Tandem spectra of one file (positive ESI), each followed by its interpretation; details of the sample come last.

{"title": "S1", "pepmass": 444.1875, "precursor_charge": "1+", "mass": [87.044, 89.060, 99.044, 103.039, 117.055, 133.086, 230.175, 285.113, 299.127, 303.123, 313.108, 317.139, 331.118, 345.134, 349.129, 363.145, 373.127, 377.123, 381.156, 391.136, 409.150, 427.160], "int": [0.166, 0.280, 1.000, 0.166, 0.373, 0.196, 0.233, 0.159, 0.148, 0.208, 0.176, 0.207, 0.258, 0.277, 0.283, 0.390, 0.208, 0.175, 0.214, 0.378, 0.568, 0.191], "annotation": ["C4H7O2+", "C4H9O2+", "C5H7O2+", "C4H7O3+", "C5H9O3+", "C6H13O3+", "C12H24NO3+", "C17H17O4+ (loss of C3H13NO6)", "C18H19O4+ (loss of C2H11NO6)", "C17H19O5+ (loss of C3H11NO5)", "C18H17O5+ (loss of C2H13NO5)", "C18H21O5+ (loss of C2H9NO5)", "C18H19O6+ (loss of C2H11NO4)", "C19H21O6+ (loss of CH9NO4)", "C18H21O7+ (loss of C2H9NO3)", "C19H23O7+ (loss of CH7NO3)", "", "C19H21O8+ (loss of CH9NO2)", "C19H25O8+ (loss of CH5NO2)", "", "C20H25O9+ (loss of H2O + NH3)", "C20H27O10+ (loss of NH3)"]}
-> The ion is C20H30NO10+. RT = 4.8 min

{"title": "S2", "pepmass": 340.1397, "precursor_charge": "1+", "mass": [101.060, 115.075, 117.055, 162.091, 166.123, 206.081, 208.119, 248.092, 262.107, 266.103, 276.124, 280.117, 287.128, 290.103, 294.135, 305.102, 305.139, 308.113, 322.129, 323.113, 323.152, 340.140], "int": [0.150, 0.155, 0.106, 0.155, 0.399, 0.300, 0.129, 0.615, 0.149, 1.000, 0.171, 0.147, 0.104, 0.122, 0.115, 0.138, 0.191, 0.350, 0.290, 0.151, 0.149, 0.361], "annotation": ["C5H9O2+", "C6H11O2+", "C5H9O3+", "C10H12NO+ (loss of C6H10O6)", "C10H16NO+ (loss of C6H6O6)", "C11H12NO3+ (loss of C5H10O4)", "C8H18NO5+ (loss of C8H4O2)", "C13H14NO4+ (loss of C3H8O3)", "C14H16NO4+ (loss of C2H6O3)", "C13H16NO5+ (loss of C3H6O2)", "C15H18NO4+ (loss of CH2O2 + H2O)", "", "", "C15H16NO5+ (loss of CH6O2)", "", "C16H17O6+ (loss of H2O + NH3)", "", "C15H18NO6+ (loss of CH4O)", "C16H20NO6+ (loss of H2O)", "C16H19O7+ (loss of NH3)", "", "C16H22NO7+ (precursor)"]}
-> The ion is C16H22NO7+. RT = 4.3 min

{"title": "S3", "pepmass": 326.1604, "precursor_charge": "1+", "mass": [75.044, 85.029, 87.044, 95.086, 111.044, 117.055, 117.091, 131.107, 149.117, 161.096, 175.112, 193.122, 202.123, 203.107, 248.128, 266.139, 280.154, 291.122, 308.114, 308.150, 309.133, 326.160], "int": [0.159, 0.569, 0.192, 0.355, 0.182, 0.354, 0.200, 0.217, 0.724, 0.205, 0.299, 0.174, 0.184, 0.321, 0.244, 0.174, 0.542, 0.174, 0.183, 0.199, 0.188, 1.000], "annotation": ["C3H7O2+", "C4H5O2+", "C4H7O2+", "C7H11+", "C6H7O2+", "C5H9O3+", "C6H13O2+", "C7H15O2+ (loss of C9H9NO4)", "C7H17O3+ (loss of C9H7NO3)", "C11H13O+ (loss of C5H11NO5)", "C12H15O+ (loss of C4H9NO5)", "C12H17O2+ (loss of C4H7NO4)", "C13H16NO+ (loss of C3H8O5)", "C13H15O2+ (loss of C3H9NO4)", "C14H18NO3+ (loss of C2H6O3)", "C14H20NO4+ (loss of C2H4O2)", "C15H22NO4+ (loss of CH2O2)", "C16H19O5+ (loss of H2O + NH3)", "", "C16H22NO5+ (loss of H2O)", "C16H21O6+ (loss of NH3)", "C16H24NO6+ (precursor)"]}
-> The ion is C16H24NO6+. RT = 4.4 min

{"title": "S4", "pepmass": 308.1497, "precursor_charge": "1+", "mass": [147.092, 148.096, 188.107, 202.122, 216.102, 230.118, 244.097, 258.112, 262.144, 276.123, 290.139, 308.149], "int": [0.021, 0.029, 0.025, 0.037, 0.025, 0.309, 0.022, 0.071, 0.109, 0.129, 1.000, 0.703], "annotation": ["", "", "", "", "", "C14H16NO2+ (loss of C2H6O3)", "", "C15H16NO3+ (loss of CH6O2)", "C15H20NO3+ (loss of CH2O2)", "C15H18NO4+ (loss of CH4O)", "C16H20NO4+ (loss of H2O)", "C16H22NO5+ (precursor)"]}
-> The ion is C16H22NO5+. RT = 4.4 min

{"title": "S5", "pepmass": 355.2332, "precursor_charge": "1+", "mass": [81.070, 83.086, 87.044, 89.060, 99.081, 133.086, 143.107, 161.117, 177.113, 189.091, 195.123, 203.107, 231.102, 245.117, 259.096, 273.114, 277.110, 291.125, 319.120, 337.132, 337.218, 355.235], "int": [0.282, 0.066, 0.162, 1.000, 0.533, 0.350, 0.523, 0.058, 0.220, 0.057, 0.252, 0.053, 0.072, 0.067, 0.052, 0.073, 0.048, 0.111, 0.069, 0.090, 0.045, 0.259], "annotation": ["C6H9+", "C6H11+", "C4H7O2+", "C4H9O2+", "C6H11O+", "C6H13O3+", "C8H15O2+", "C8H17O3+ (loss of C8H18O5)", "C8H17O4+ (loss of C8H18O4)", "C12H13O2+ (loss of C4H22O6)", "C8H19O5+ (loss of C8H16O3)", "", "", "", "", "", "", "", "", "", "", "C16H35O8+ (precursor)"]}
-> Ion C16H35O8+, likely [M+H]+ of C16H34O8; structure open. RT = 4.4 min

{"title": "S6", "pepmass": 364.2125, "precursor_charge": "1+", "mass": [95.049, 97.065, 99.044, 100.076, 105.070, 107.086, 119.086, 141.055, 165.091, 171.117, 190.123, 218.153, 269.103, 283.118, 301.128, 318.136, 329.120, 346.129, 346.167, 346.202, 347.155, 364.213], "int": [0.031, 0.016, 0.018, 0.113, 0.017, 0.020, 0.035, 0.041, 0.016, 0.025, 0.035, 0.017, 0.015, 0.044, 0.016, 0.024, 0.017, 0.035, 0.029, 0.047, 0.018, 1.000], "annotation": ["C6H7O+", "C6H9O+", "C5H7O2+", "C5H10NO+", "C8H9+", "C8H11+", "C9H11+", "C7H9O3+", "C10H13O2+ (loss of C10H17NO3)", "C13H15+ (loss of C7H15NO5)", "C12H16NO+ (loss of C8H14O4)", "C14H20NO+ (loss of C6H10O4)", "", "", "", "", "", "", "", "C20H28NO4+ (loss of H2O)", "", "C20H30NO5+ (precursor)"]}
-> The ion is C20H30NO5+. RT = 4.4 min

{"title": "S7", "pepmass": 266.1604, "precursor_charge": "1+", "mass": [83.049, 89.060, 91.054, 97.065, 101.060, 102.055, 111.044, 115.076, 129.055, 143.070, 155.070, 161.081, 173.081, 187.097, 188.107, 199.097, 202.122, 217.107, 234.113, 248.089, 248.129, 249.134], "int": [0.122, 0.030, 0.046, 0.087, 0.031, 0.038, 0.925, 0.526, 0.267, 0.701, 0.354, 0.648, 0.361, 0.623, 0.073, 0.059, 0.072, 1.000, 0.046, 0.033, 0.109, 0.151], "annotation": ["C5H7O+ (loss of C6H17NO5)", "", "C7H7+ (loss of C4H17NO6)", "C6H9O+ (loss of C5H15NO5)", "", "", "C6H7O2+ (loss of C5H17NO4)", "C6H11O2+ (loss of C5H13NO4)", "C6H9O3+ (loss of C5H15NO3)", "C7H11O3+ (loss of C4H13NO3)", "C8H11O3+ (loss of C3H13NO3)", "C7H13O4+ (loss of C4H11NO2)", "C8H13O4+ (loss of C3H11NO2)", "C9H15O4+ (loss of C2H9NO2)", "", "C10H15O4+ (loss of CH9NO2)", "", "C10H17O5+ (loss of CH7NO)", "", "", "", "C11H21O6+ (loss of NH3)"]}
-> Ion C11H24NO6+, likely [M+NH4]+ of C11H20O6; structure open. RT = 4.8 min.
Ranked candidates for C11H20O6 [M+NH4]+: 6-O-[2-(2-hydroxyethoxy)ethyl] 1-O-methyl hexanedioate, COC(=O)CCCCC(=O)OCCOCCO (in silico) (0.15); O=C(O)CCCCCC(=O)OCCOCCO (in silico) (0.03); not listed (0.82)

{"title": "S8", "pepmass": 430.2655, "precursor_charge": "1+", "mass": [87.044, 89.060, 113.060, 117.055, 127.075, 129.091, 133.086, 157.086, 177.112, 201.112, 263.150, 303.123, 317.102, 331.118, 335.113, 349.128, 367.139, 377.123, 377.161, 395.131, 395.226, 413.143], "int": [0.080, 0.350, 0.066, 0.087, 1.000, 0.062, 0.316, 0.300, 0.059, 0.125, 0.096, 0.058, 0.061, 0.083, 0.061, 0.121, 0.071, 0.117, 0.067, 0.166, 0.301, 0.058], "annotation": ["C4H7O2+", "C4H9O2+", "C6H9O2+", "C5H9O3+", "C7H11O2+", "C7H13O2+", "C6H13O3+", "C8H13O3+", "C8H17O4+", "C10H17O4+", "", "", "", "", "", "", "", "", "", "", "", ""]}
-> Ion C18H40NO10+, likely [M+NH4]+ of C18H36O10; structure open. RT = 4.5 min

{"title": "S9", "pepmass": 277.1552, "precursor_charge": "1+", "mass": [120.081, 130.065, 130.086, 142.065, 157.076, 158.060, 159.068, 172.076, 176.071, 218.082, 232.133, 245.129, 259.148, 277.155], "int": [0.064, 0.065, 0.166, 0.021, 0.042, 0.271, 0.030, 0.029, 0.091, 1.000, 0.039, 0.021, 0.022, 0.230], "annotation": ["C8H10N+ (loss of C7H11NO3)", "C9H8N+ (loss of C6H13NO3)", "C6H12NO2+ (loss of C9H9NO)", "", "C10H9N2+ (loss of C5H12O3)", "C10H8NO+ (loss of C5H13NO2)", "", "", "C10H10NO2+ (loss of C5H11NO)", "C12H12NO3+ (loss of C3H9N)", "", "", "", "C15H21N2O3+ (precursor)"]}
-> Ion C15H21N2O3+, likely [M+H]+ of C15H20N2O3; structure open. RT = 4.4 min

{"title": "S10", "pepmass": 264.1964, "precursor_charge": "1+", "mass": [91.054, 129.091, 172.133, 264.196], "int": [0.583, 0.032, 0.321, 1.000], "annotation": ["C7H7+ (loss of C9H19NO2)", "C7H13O2+ (loss of C9H13N)", "C9H18NO2+ (loss of C7H8)", "C16H26NO2+ (precursor)"]}
-> Ion C16H26NO2+, likely [M]+ of C16H26NO2; structure open. RT = 4.8 min.
Ranked candidates: COC(=O)CCCCC[N+](C)(C)Cc1ccccc1 as [M]+ (in silico) (0.21); methyl 6-[benzyl(ethyl)amino]hexanoate, CCN(CCCCCC(=O)OC)Cc1ccccc1 as [M+H]+ (0.09); not listed (0.70)

{"title": "S11", "pepmass": 443.2859, "precursor_charge": "1+", "mass": [81.070, 87.044, 89.060, 99.081, 107.070, 131.070, 133.086, 143.107, 151.097, 173.096, 177.112, 187.133, 195.123, 215.107, 231.160, 249.171, 257.117, 301.107, 347.113, 362.130, 390.163, 443.292], "int": [0.127, 0.130, 1.000, 0.341, 0.029, 0.031, 0.756, 0.107, 0.068, 0.026, 0.138, 0.030, 0.078, 0.029, 0.071, 0.037, 0.029, 0.031, 0.028, 0.030, 0.028, 0.077], "annotation": ["C6H9+", "C4H7O2+", "C4H9O2+", "C6H11O+", "", "", "C6H13O3+", "C8H15O2+", "C6H15O4+", "", "C8H17O4+", "", "C8H19O5+", "", "C12H23O4+", "", "", "", "", "", "", ""]}
-> Ion C20H43O10+, likely [M+H]+ of C20H42O10; structure open. RT = 4.9 min.
Ranked candidates for C20H42O10 [M+H]+: CCC(CO)(COCCOCCOCCO)COCCOCCOCCOCCO (in silico) (0.08); CCC(COCCOCCO)(COCCOCCO)COCCOCCOCCO (0.07); CCC(O)COCCOCCOCCOCCOCCOCCOCCOCCO (0.04); OCCOCCOCCOCCOCCCCC(O)COCCOCCOCCO (in silico) (0.03); not listed (0.78)

{"title": "S12", "pepmass": 188.1284, "precursor_charge": "1+", "mass": [83.086, 93.070, 107.086, 111.081, 125.096, 128.107, 129.091, 153.091, 156.102, 171.102], "int": [0.537, 0.138, 0.151, 0.857, 1.000, 0.201, 0.023, 0.482, 0.185, 0.221], "annotation": ["C6H11+ (loss of C3H7NO3)", "C7H9+ (loss of C2H9NO3)", "C8H11+ (loss of CH7NO3)", "C7H11O+ (loss of C2H7NO2)", "C8H13O+ (loss of CH5NO2)", "C7H14NO+ (loss of C2H4O2)", "", "C9H13O2+ (loss of H2O + NH3)", "C8H14NO2+ (loss of CH4O)", "C9H15O3+ (loss of NH3)"]}
-> The ion is C9H18NO3+. RT = 4.4 min

{"title": "S13", "pepmass": 205.1075, "precursor_charge": "1+", "mass": [87.044, 101.060, 105.055, 115.075, 119.070], "int": [1.000, 0.942, 0.060, 0.037, 0.500], "annotation": ["C4H7O2+ (loss of C5H10O3)", "C5H9O2+ (loss of C4H8O3)", "C4H9O3+ (loss of C5H8O2)", "", "C5H11O3+ (loss of C4H6O2)"]}
-> Ion C9H17O5+, likely [M+H]+ of C9H16O5; structure open. RT = 4.5 min

{"title": "S14", "pepmass": 504.3025, "precursor_charge": "1+", "mass": [87.044, 89.060, 103.076, 117.055, 131.070, 133.086, 147.102, 161.081, 175.097, 177.112, 191.128, 221.139, 235.155, 487.315], "int": [0.121, 1.000, 0.053, 0.236, 0.041, 0.677, 0.056, 0.024, 0.022, 0.184, 0.033, 0.023, 0.020, 0.035], "annotation": ["C4H7O2+", "C4H9O2+", "C5H11O2+", "C5H9O3+", "C6H11O3+", "C6H13O3+", "C7H15O3+", "", "", "C8H17O4+", "", "", "", ""]}
-> Ion C21H46NO12+, likely [M+NH4]+ of C21H42O12; structure open. Class: Carboxylic acids and derivatives. RT = 4.8 min.
Ranked candidates for C21H42O12 [M+NH4]+: O=C(O)CCOCCOCCOCCOCCOCCOCCOCCOCCOCCO (0.15); COC(=O)COCCOCCOCCOCCOCCOCCOCCOCCOCCO (0.07); not listed (0.78)

{"title": "S15", "pepmass": 312.1657, "precursor_charge": "1+", "mass": [87.044, 89.060, 101.060, 103.075, 113.060, 117.055, 133.086, 161.081, 177.112, 263.149, 295.139], "int": [0.029, 0.101, 0.437, 0.044, 0.045, 1.000, 0.040, 0.049, 0.043, 0.058, 0.020], "annotation": ["", "C4H9O2+", "C5H9O2+", "C5H11O2+", "C6H9O2+ (loss of C6H17NO6)", "C5H9O3+ (loss of C7H17NO5)", "C6H13O3+ (loss of C6H13NO5)", "C7H13O4+ (loss of C5H13NO4)", "C8H17O4+ (loss of C4H9NO4)", "", ""]}
-> Ion C12H26NO8+, likely [M+NH4]+ of C12H22O8; structure open. RT = 4.5 min

{"title": "S16", "pepmass": 249.1339, "precursor_charge": "1+", "mass": [83.049, 97.065, 101.060, 111.044, 115.076, 124.076, 126.091, 129.055, 143.070, 155.070, 161.081, 173.081, 187.097, 189.090, 199.097, 203.106, 217.108], "int": [0.163, 0.108, 0.034, 1.000, 0.649, 0.053, 0.075, 0.333, 0.461, 0.396, 0.387, 0.308, 0.411, 0.022, 0.044, 0.020, 0.392], "annotation": ["C5H7O+ (loss of C6H14O5)", "C6H9O+ (loss of C5H12O5)", "", "C6H7O2+ (loss of C5H14O4)", "C6H11O2+ (loss of C5H10O4)", "", "", "C6H9O3+ (loss of C5H12O3)", "C7H11O3+ (loss of C4H10O3)", "C8H11O3+ (loss of C3H10O3)", "C7H13O4+ (loss of C4H8O2)", "C8H13O4+ (loss of C3H8O2)", "C9H15O4+ (loss of C2H6O2)", "", "C10H15O4+ (loss of CH6O2)", "", "C10H17O5+ (loss of CH4O)"]}
-> Ion C11H21O6+, likely [M+H]+ of C11H20O6; structure open. RT = 4.8 min.
Ranked candidates for C11H20O6 [M+H]+: 6-O-[2-(2-hydroxyethoxy)ethyl] 1-O-methyl hexanedioate, COC(=O)CCCCC(=O)OCCOCCO (in silico) (0.13); O=C(O)CCCCCC(=O)OCCOCCO (in silico) (0.04); not listed (0.83)

{"title": "S17", "pepmass": 227.0893, "precursor_charge": "1+", "mass": [93.070, 95.049, 99.044, 105.070, 107.086, 109.065, 121.065, 121.101, 123.080, 135.081, 139.075, 149.060, 149.096, 151.075, 153.091, 163.075, 163.112, 167.070, 181.086, 191.107, 209.117, 227.089], "int": [0.125, 0.106, 0.170, 0.130, 0.150, 0.129, 0.136, 0.153, 0.244, 0.101, 0.096, 0.107, 0.142, 0.086, 0.109, 0.093, 0.136, 0.217, 0.162, 0.193, 0.183, 1.000], "annotation": ["C7H9+ (loss of C2H7NaO5)", "C6H7O+ (loss of C3H9NaO4)", "C5H7O2+ (loss of C4H9NaO3)", "C8H9+ (loss of CH7NaO5)", "C8H11+ (loss of CH5NaO5)", "C7H9O+ (loss of C2H7NaO4)", "C8H9O+ (loss of CH7NaO4)", "", "C8H11O+ (loss of CH5NaO4)", "C9H11O+ (loss of H5NaO4)", "C8H11O2+ (loss of CH5NaO3)", "C9H9O2+ (loss of H7NaO3)", "", "C9H11O2+ (loss of H5NaO3)", "C9H13O2+ (loss of H3NaO3)", "", "", "C9H11O3+ (loss of H5NaO2)", "", "", "", "C9H16NaO5+ (precursor)"]}
-> Ion C9H16NaO5+, likely [M+Na]+ of C9H16O5; structure open. This ion alone may not settle the call. RT = 4.5 min

{"title": "S18", "pepmass": 399.2597, "precursor_charge": "1+", "mass": [81.070, 87.044, 89.060, 99.081, 133.086, 143.107, 173.096, 177.113, 187.133, 189.091, 195.122, 229.122, 243.101, 257.118, 275.128, 285.113, 303.124, 317.139, 321.134, 363.145, 364.145, 382.155], "int": [0.172, 0.147, 1.000, 0.518, 0.313, 0.109, 0.098, 0.169, 0.152, 0.098, 0.148, 0.121, 0.095, 0.165, 0.110, 0.099, 0.123, 0.126, 0.115, 0.150, 0.191, 0.145], "annotation": ["C6H9+", "C4H7O2+", "C4H9O2+", "C6H11O+", "C6H13O3+", "C8H15O2+", "C12H13O+", "C8H17O4+", "C10H19O3+", "C12H13O2+", "C8H19O5+", "", "", "", "", "", "", "", "", "", "", ""]}
-> Ion C18H39O9+, likely [M+H]+ of C18H38O9; structure open. RT = 4.7 min

{"title": "S19", "pepmass": 275.1395, "precursor_charge": "1+", "mass": [93.070, 109.065, 113.060, 122.060, 133.101, 136.076, 141.055, 153.091, 155.071, 159.117, 161.096, 169.123, 187.111, 188.107, 190.123, 201.076, 202.123, 204.139, 230.118, 232.133, 257.127, 275.139], "int": [0.071, 0.062, 0.095, 0.272, 0.076, 0.061, 0.069, 0.063, 0.096, 0.108, 0.123, 0.070, 0.099, 0.161, 0.087, 0.123, 0.091, 0.220, 0.472, 0.144, 0.068, 1.000], "annotation": ["C7H9+ (loss of C8H10N2O3)", "C7H9O+ (loss of C8H10N2O2)", "C6H9O2+ (loss of C9H10N2O)", "C7H8NO+ (loss of C8H11NO2)", "C10H13+ (loss of C5H6N2O3)", "C8H10NO+ (loss of C7H9NO2)", "C7H9O3+ (loss of C8H10N2)", "C9H13O2+ (loss of C6H6N2O)", "C8H11O3+ (loss of C7H8N2)", "C12H15+ (loss of C3H4N2O3)", "C11H13O+ (loss of C4H6N2O2)", "", "", "C12H14NO+ (loss of C3H5NO2)", "C12H16NO+ (loss of C3H3NO2)", "", "C13H16NO+ (loss of C2H3NO2)", "C13H18NO+ (loss of C2HNO2)", "C14H16NO2+ (loss of CH3NO)", "C14H18NO2+ (loss of HNCO)", "", "C15H19N2O3+ (precursor)"]}
-> The ion is C15H19N2O3+. RT = 4.3 min

{"title": "S20", "pepmass": 370.2443, "precursor_charge": "1+", "mass": [87.044, 89.060, 99.044, 115.075, 117.055, 133.086, 159.102, 215.107, 261.113, 271.133, 289.108, 289.144, 299.128, 307.118, 317.102, 317.139, 335.113, 335.150, 338.123, 352.141, 353.124, 353.161], "int": [0.047, 0.217, 0.081, 1.000, 0.052, 0.188, 0.073, 0.040, 0.049, 0.058, 0.087, 0.080, 0.040, 0.083, 0.061, 0.117, 0.152, 0.137, 0.043, 0.052, 0.113, 0.096], "annotation": ["C4H7O2+", "C4H9O2+", "C5H7O2+", "C6H11O2+", "C5H9O3+", "C6H13O3+", "C8H15O3+", "", "", "", "", "", "", "", "", "", "", "", "", "", "", ""]}
-> Ion C16H36NO8+, likely [M+NH4]+ of C16H32O8; structure open. RT = 4.4 min

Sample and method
Source given for the study: environmental samples
Mass spectrometer: Q Exactive
Preparation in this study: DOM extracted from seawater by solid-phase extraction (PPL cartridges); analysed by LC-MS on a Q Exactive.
Setting: coral reef
Method: Q Exactive LC-MS
Extract: solid-phase extraction (PPL)
Material: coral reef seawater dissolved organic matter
Data set: DOM - Curacao Coral Reef
Keywords: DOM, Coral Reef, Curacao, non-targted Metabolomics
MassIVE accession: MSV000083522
